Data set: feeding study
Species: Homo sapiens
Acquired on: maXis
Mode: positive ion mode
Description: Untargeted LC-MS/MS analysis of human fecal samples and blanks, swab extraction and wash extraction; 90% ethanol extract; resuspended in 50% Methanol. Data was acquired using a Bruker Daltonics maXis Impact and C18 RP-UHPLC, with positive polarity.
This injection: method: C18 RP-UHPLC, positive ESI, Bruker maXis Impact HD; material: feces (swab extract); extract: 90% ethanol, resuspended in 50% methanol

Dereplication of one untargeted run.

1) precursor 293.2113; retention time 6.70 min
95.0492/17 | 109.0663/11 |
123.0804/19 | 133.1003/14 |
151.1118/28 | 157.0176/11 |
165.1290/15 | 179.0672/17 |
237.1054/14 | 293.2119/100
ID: Composition C18H29O3+; not identified further. (p = 0.98).
Peaks:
- 95.0492 = C6H7O+ loss of C12H22O2
- 133.1003 = C10H13+ loss of C8H16O3
- 151.1118 = C10H15O+ loss of C8H14O2
- 165.1290 = C11H17O+ loss of C7H12O2
- 293.2119 = C18H29O3+ precursor

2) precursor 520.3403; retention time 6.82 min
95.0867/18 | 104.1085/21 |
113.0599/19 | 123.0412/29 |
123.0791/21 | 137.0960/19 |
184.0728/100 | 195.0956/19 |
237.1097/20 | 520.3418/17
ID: Level 3: LPC 18:2 | C26H50NO7P | [M+H]+.
Peaks:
- 95.0867 = C7H11+
- 113.0599 = C6H9O2+
- 137.0960 = C9H13O+
- 184.0728 = C5H15NO4P+
- 520.3418 = C26H51NO7P+ precursor

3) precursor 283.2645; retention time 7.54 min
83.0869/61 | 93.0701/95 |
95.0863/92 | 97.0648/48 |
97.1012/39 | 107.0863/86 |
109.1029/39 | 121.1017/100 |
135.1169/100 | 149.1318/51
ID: Composition C18H35O2+; not identified further. Likely class: Fatty Acyls. (p = 1.00).
Peaks:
- 83.0869 = C6H11+
- 93.0701 = C7H9+ loss of C11H26O2
- 95.0863 = C7H11+ loss of C11H24O2
- 97.0648 = C6H9O+ loss of C12H26O
- 97.1012 = C7H13+ loss of C11H22O2
- 107.0863 = C8H11+ loss of C10H24O2
- 121.1017 = C9H13+ loss of C9H22O2
- 135.1169 = C10H15+ loss of C8H20O2
- 149.1318 = C11H17+ loss of C7H18O2
